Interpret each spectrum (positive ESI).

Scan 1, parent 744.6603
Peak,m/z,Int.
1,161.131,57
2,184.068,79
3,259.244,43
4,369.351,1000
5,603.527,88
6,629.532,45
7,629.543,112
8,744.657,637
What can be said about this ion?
Fragments are those of a cholesteryl ester. Mass fits CE 24:5, C51H82O2, as [M+NH4]+. Retention 11.1 min.
Assigned peaks: m/z 744.657 C51H86NO2+ (precursor) | m/z 629.532 C44H69O2+ | m/z 369.351 C27H45+ | m/z 259.244 C19H31+

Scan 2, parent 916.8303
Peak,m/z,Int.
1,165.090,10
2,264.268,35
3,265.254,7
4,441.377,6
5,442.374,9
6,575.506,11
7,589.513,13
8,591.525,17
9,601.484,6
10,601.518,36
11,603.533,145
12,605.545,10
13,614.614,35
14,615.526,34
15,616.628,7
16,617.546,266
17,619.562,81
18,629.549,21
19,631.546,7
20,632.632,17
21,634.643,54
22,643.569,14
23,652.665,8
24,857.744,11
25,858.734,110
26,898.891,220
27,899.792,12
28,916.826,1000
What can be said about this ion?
triacylglycerol; TG 55:3; C58H106O6; [M+NH4]+. Retention 10.8 min.
Assigned peaks: m/z 916.826 C58H110NO6+ (precursor) | m/z 643.569 C42H75O4+ | m/z 634.643 C46H82+• | m/z 632.632 C42H82NO2+ | m/z 629.549 C41H73O4+ | m/z 619.562 C40H75O4+ | m/z 617.546 C40H73O4+ | m/z 615.526 C39H69NO4+• | m/z 603.533 C39H71O4+ | m/z 601.518 C39H69O4+ | m/z 575.506 C37H67O4+ | m/z 264.268 C18H34N+

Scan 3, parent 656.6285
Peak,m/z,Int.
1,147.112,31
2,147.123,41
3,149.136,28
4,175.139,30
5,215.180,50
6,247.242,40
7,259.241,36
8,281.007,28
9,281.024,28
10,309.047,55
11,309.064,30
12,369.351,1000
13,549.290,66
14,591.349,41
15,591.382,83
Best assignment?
Level 3: CE 17:0 | C44H78O2 | [M+NH4]+. The spectrum gives chain length, not branching or attachment site. Retention 11.1 min.
Assigned peaks: m/z 369.351 C27H45+ | m/z 247.242 C18H31+ | m/z 215.180 C16H23+

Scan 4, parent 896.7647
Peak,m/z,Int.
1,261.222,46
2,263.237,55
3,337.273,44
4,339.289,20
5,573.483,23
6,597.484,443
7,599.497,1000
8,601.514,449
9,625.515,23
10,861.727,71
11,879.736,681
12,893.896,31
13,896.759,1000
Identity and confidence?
Formula only (level 4): ion C57H102NO6+; adduct uncertain. Retention 10.0 min.
Assigned peaks: m/z 861.727 C57H97O5+ (H2O + NH3 lost) | m/z 597.484 C39H65O4+ | m/z 337.273 C21H37O3+ | m/z 263.237 C18H31O+ | m/z 261.222 C18H29O+

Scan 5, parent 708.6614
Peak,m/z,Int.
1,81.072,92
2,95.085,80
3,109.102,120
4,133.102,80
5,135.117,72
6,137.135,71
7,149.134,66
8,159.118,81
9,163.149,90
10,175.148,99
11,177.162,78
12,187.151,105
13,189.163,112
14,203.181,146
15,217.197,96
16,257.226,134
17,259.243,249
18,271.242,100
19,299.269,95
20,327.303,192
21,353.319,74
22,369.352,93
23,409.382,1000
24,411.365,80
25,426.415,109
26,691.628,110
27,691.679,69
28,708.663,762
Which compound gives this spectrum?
Likely formula C48H82O2 ([M+NH4]+, ion C48H86NO2+). Confidence 0.96. Retention 10.1 min.
Assigned peaks: m/z 708.663 C48H86NO2+ (precursor) | m/z 411.365 C29H47O+ | m/z 409.382 C30H49+ | m/z 369.352 C27H45+ | m/z 353.319 C26H41+ | m/z 327.303 C24H39+ | m/z 271.242 C20H31+ | m/z 259.243 C19H31+ | m/z 257.226 C19H29+ | m/z 217.197 C16H25+ | m/z 189.163 C14H21+ | m/z 175.148 C13H19+ | m/z 163.149 C12H19+ | m/z 159.118 C12H15+ | m/z 149.134 C11H17+ | m/z 135.117 C10H15+ | m/z 133.102 C10H13+ | m/z 109.102 C8H13+ | m/z 95.085 C7H11+

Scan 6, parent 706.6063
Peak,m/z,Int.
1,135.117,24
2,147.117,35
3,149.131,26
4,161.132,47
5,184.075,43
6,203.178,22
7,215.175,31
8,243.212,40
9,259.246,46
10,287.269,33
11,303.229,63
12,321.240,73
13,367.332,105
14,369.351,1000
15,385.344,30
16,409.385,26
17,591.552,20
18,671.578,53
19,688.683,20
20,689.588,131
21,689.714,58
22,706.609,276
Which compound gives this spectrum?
[M+NH4]+ of CE 20:4;O, C47H76O3. Confidence 0.95. Retention 9.8 min.
Assigned peaks: m/z 706.609 C47H80NO3+ (precursor) | m/z 689.588 C47H77O3+ (NH3 lost) | m/z 671.578 C47H75O2+ (H2O + NH3 lost) | m/z 369.351 C27H45+ | m/z 321.240 C20H33O3+ | m/z 184.075 C12H10NO+ | m/z 161.132 C12H17+

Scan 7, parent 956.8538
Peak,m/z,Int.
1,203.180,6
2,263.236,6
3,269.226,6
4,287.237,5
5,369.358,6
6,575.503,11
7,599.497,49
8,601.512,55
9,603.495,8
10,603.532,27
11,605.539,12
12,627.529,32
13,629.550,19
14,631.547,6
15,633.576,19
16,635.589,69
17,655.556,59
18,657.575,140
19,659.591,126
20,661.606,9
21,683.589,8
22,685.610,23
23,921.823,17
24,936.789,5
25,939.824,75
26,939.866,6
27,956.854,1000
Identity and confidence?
Level 4: C61H114NO6+. Retention 11.1 min.
Assigned peaks: m/z 956.854 C61H114NO6+ (precursor) | m/z 921.823 C61H109O5+ (H2O + NH3 lost) | m/z 685.610 C45H81O4+ | m/z 655.556 C42H73NO4+• | m/z 629.550 C41H73O4+ | m/z 603.532 C39H71O4+ | m/z 603.495 C38H67O5+ | m/z 575.503 C37H67O4+ | m/z 269.226 C20H29+ | m/z 263.236 C18H31O+

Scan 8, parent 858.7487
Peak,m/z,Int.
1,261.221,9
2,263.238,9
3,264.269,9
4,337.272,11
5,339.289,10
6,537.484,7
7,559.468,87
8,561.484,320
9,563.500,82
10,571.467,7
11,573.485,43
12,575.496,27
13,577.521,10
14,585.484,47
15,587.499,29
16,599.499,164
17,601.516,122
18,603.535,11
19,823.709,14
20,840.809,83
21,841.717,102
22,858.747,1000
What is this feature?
Formula only (level 4): ion C54H100NO6+; adduct uncertain. Retention 10.1 min.
Assigned peaks: m/z 858.747 C54H100NO6+ (precursor) | m/z 601.516 C39H69O4+ | m/z 587.499 C38H67O4+ | m/z 585.484 C38H65O4+ | m/z 573.485 C37H65O4+ | m/z 563.500 C36H67O4+ | m/z 561.484 C36H65O4+

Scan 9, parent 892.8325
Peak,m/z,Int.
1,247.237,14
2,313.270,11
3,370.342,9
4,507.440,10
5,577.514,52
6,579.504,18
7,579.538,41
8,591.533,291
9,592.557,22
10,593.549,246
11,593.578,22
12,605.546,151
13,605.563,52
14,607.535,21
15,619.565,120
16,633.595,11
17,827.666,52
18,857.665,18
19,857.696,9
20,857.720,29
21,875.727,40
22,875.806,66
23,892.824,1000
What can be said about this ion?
Level 3: TG 53:1 | C56H106O6 | [M+NH4]+. Retention 11.1 min.
Assigned peaks: m/z 892.824 C56H110NO6+ (precursor) | m/z 875.806 C56H107O6+ (NH3 lost) | m/z 619.565 C40H75O4+ | m/z 605.546 C39H73O4+ | m/z 593.549 C38H73O4+ | m/z 591.533 C38H71O4+ | m/z 579.538 C37H71O4+

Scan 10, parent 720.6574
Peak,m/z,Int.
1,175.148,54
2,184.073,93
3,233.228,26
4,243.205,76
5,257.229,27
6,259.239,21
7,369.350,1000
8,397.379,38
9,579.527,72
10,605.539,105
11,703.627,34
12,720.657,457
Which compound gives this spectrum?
Level 3: CE 22:3 | C49H82O2 | [M+NH4]+. Retention 11.1 min.
Assigned peaks: m/z 369.350 C27H45+ | m/z 175.148 C13H19+

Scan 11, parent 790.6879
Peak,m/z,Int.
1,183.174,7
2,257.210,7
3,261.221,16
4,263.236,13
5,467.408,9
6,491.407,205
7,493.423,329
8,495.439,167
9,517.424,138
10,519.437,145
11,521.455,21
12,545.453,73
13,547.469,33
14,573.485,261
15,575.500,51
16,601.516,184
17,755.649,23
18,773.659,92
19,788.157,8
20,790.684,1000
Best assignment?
Formula only (level 4): ion C49H92NO6+; adduct uncertain. Retention 9.6 min.
Assigned peaks: m/z 790.684 C49H92NO6+ (precursor) | m/z 755.649 C49H87O5+ (H2O + NH3 lost) | m/z 601.516 C39H69O4+ | m/z 575.500 C37H67O4+ | m/z 573.485 C37H65O4+ | m/z 547.469 C35H63O4+ | m/z 545.453 C35H61O4+ | m/z 521.455 C33H61O4+ | m/z 519.437 C33H59O4+ | m/z 517.424 C33H57O4+ | m/z 495.439 C31H59O4+ | m/z 493.423 C31H57O4+ | m/z 491.407 C31H55O4+ | m/z 261.221 C18H29O+

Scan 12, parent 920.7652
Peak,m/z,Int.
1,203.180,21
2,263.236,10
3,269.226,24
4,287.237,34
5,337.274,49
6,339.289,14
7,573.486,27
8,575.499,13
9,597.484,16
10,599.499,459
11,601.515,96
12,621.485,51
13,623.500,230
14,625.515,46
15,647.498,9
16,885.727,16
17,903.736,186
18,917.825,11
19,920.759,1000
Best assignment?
Precursor ion composition C59H102NO6+; no structure assigned. Retention 10.0 min.
Assigned peaks: m/z 625.515 C41H69O4+ | m/z 623.500 C41H67O4+ | m/z 621.485 C41H65O4+ | m/z 601.515 C39H69O4+ | m/z 599.499 C39H67O4+ | m/z 573.486 C37H65O4+ | m/z 337.274 C21H37O3+ | m/z 287.237 C20H31O+ | m/z 269.226 C20H29+ | m/z 203.180 C15H23+

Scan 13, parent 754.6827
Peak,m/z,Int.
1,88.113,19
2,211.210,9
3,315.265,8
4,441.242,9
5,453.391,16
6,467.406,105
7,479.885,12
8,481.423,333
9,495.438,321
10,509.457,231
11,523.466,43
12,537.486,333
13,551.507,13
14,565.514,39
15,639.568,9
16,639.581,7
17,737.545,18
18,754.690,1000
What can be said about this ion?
Tentative composition C46H92NO6+. Retention 9.9 min.
Assigned peaks: m/z 754.690 C46H92NO6+ (precursor) | m/z 551.507 C35H67O4+ | m/z 537.486 C34H65O4+ | m/z 509.457 C32H61O4+ | m/z 495.438 C31H59O4+ | m/z 481.423 C30H57O4+ | m/z 467.406 C29H55O4+ | m/z 453.391 C28H53O4+

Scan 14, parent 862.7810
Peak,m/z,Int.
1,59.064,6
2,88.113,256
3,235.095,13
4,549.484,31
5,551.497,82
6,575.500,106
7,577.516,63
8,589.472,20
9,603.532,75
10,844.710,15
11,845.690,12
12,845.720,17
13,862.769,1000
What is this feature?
Composition C54H104NO6+; not identified further. Class: Glycerolipids. Confidence 0.98. Retention 9.9 min.
Assigned peaks: m/z 603.532 C39H71O4+ | m/z 577.516 C37H69O4+ | m/z 575.500 C37H67O4+ | m/z 549.484 C35H65O4+ | m/z 235.095 C13H15O4+

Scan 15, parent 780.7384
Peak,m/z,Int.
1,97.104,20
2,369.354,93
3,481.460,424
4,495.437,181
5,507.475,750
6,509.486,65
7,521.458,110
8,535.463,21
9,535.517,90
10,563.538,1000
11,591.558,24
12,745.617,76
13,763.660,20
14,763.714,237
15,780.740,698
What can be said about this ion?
Likely formula C49H94O5 ([M+NH4]+, ion C49H98NO5+). Confidence 0.97. Retention 10.5 min.
Assigned peaks: m/z 780.740 C49H98NO5+ (precursor) | m/z 763.714 C49H95O5+ (NH3 lost) | m/z 563.538 C37H71O3+ | m/z 507.475 C33H63O3+ | m/z 481.460 C31H61O3+ | m/z 369.354 C27H45+

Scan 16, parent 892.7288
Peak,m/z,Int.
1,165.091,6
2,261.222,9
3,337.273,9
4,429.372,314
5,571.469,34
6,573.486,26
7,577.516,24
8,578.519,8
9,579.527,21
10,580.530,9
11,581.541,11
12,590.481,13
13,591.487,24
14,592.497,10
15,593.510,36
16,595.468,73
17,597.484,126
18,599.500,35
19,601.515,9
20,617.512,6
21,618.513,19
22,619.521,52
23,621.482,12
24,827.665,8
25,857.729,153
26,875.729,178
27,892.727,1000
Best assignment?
Level 4: C57H98NO6+. Retention 9.7 min.
Assigned peaks: m/z 857.729 C57H95NO4+• | m/z 619.521 C38H69NO5+• | m/z 618.513 C38H68NO5+ | m/z 599.500 C39H67O4+ | m/z 597.484 C39H65O4+ | m/z 595.468 C39H63O4+ | m/z 593.510 C37H69O5+ | m/z 590.481 C36H64NO5+ | m/z 577.516 C37H69O4+ | m/z 573.486 C37H65O4+ | m/z 571.469 C37H63O4+ | m/z 429.372 C29H49O2+

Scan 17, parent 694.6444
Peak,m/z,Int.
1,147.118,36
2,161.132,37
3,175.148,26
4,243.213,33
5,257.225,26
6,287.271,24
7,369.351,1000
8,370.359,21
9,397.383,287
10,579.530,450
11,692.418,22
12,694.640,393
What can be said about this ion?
Fragments are those of a cholesteryl ester. Mass fits CE 20:2, C47H80O2, as [M+NH4]+. Double-bond position and branching are not determined. Retention 11.0 min.
Assigned peaks: m/z 397.383 C29H49+ | m/z 369.351 C27H45+

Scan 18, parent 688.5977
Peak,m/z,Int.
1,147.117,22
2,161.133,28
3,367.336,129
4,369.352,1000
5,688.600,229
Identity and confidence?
Lipid: CE 20:5 (C47H74O2, [M+NH4]+). Retention 10.4 min.
Assigned peaks: m/z 688.600 C47H78NO2+ (precursor) | m/z 369.352 C27H45+ | m/z 367.336 C27H43+

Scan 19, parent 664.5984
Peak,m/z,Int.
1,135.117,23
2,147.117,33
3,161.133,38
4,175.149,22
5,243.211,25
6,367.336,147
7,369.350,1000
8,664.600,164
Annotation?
Lipid: CE 18:3 (C45H74O2, [M+NH4]+). The chain is known only by its carbons and double bonds. Retention 10.5 min.
Assigned peaks: m/z 664.600 C45H78NO2+ (precursor) | m/z 369.350 C27H45+ | m/z 367.336 C27H43+

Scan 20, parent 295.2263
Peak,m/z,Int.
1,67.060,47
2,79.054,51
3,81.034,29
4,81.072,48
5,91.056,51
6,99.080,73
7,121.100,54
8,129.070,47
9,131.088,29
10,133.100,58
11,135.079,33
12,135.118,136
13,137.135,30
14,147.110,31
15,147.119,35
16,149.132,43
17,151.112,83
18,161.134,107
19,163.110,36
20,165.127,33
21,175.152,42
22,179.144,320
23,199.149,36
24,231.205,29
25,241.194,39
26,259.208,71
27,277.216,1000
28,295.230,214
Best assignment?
Composition C18H31O3+; not identified further. Confidence 1.00. Retention 9.5 min.
Assigned peaks: m/z 295.230 C18H31O3+ (precursor) | m/z 277.216 C18H29O2+ (H2O lost) | m/z 259.208 C18H27O+ (2 H2O lost) | m/z 179.144 C12H19O+ | m/z 151.112 C10H15O+ | m/z 149.132 C11H17+ | m/z 135.118 C10H15+ | m/z 133.100 C10H13+ | m/z 129.070 C10H9+ | m/z 99.080 C6H11O+ | m/z 79.054 C6H7+

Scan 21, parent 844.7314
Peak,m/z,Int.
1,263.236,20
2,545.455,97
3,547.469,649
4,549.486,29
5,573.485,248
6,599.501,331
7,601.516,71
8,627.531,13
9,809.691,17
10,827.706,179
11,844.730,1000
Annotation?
Formula only (level 4): ion C53H98NO6+; adduct uncertain. Retention 9.9 min.
Assigned peaks: m/z 844.730 C53H98NO6+ (precursor) | m/z 601.516 C39H69O4+ | m/z 599.501 C39H67O4+ | m/z 573.485 C37H65O4+ | m/z 549.486 C35H65O4+ | m/z 547.469 C35H63O4+ | m/z 545.455 C35H61O4+

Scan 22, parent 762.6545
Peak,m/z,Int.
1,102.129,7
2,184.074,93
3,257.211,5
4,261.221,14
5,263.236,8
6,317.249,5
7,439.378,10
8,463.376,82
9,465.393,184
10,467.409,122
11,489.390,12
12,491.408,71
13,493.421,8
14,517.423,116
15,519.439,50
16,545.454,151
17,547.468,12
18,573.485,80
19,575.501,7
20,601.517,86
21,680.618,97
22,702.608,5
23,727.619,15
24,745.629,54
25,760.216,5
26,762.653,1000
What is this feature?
Level 4: C47H88NO6+. Retention 9.3 min.
Assigned peaks: m/z 762.653 C47H88NO6+ (precursor) | m/z 745.629 C47H85O6+ (NH3 lost) | m/z 727.619 C47H83O5+ (H2O + NH3 lost) | m/z 680.618 C42H82NO5+ (C5H6O lost) | m/z 601.517 C39H69O4+ | m/z 573.485 C37H65O4+ | m/z 547.468 C35H63O4+ | m/z 545.454 C35H61O4+ | m/z 519.439 C33H59O4+ | m/z 517.423 C33H57O4+ | m/z 491.408 C31H55O4+ | m/z 489.390 C31H53O4+ | m/z 467.409 C29H55O4+ | m/z 465.393 C29H53O4+ | m/z 463.376 C29H51O4+ | m/z 439.378 C27H51O4+ | m/z 263.236 C18H31O+ | m/z 261.221 C18H29O+ | m/z 184.074 C9H12O4+•

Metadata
Source: Homo sapiens
Study design: Lipidomics of retinal exudates in Coats disease, comparing subretinal fluid and cyst/blood-derived material with plasma from patients and a control. Pooled plasma, lipid standards and experiment pools serve as quality and reference samples.
Run details: clinical group: Coats disease
Study: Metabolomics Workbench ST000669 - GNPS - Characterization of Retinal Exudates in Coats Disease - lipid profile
Keywords: Metabolomics Workbench, ST000669, MS analysis
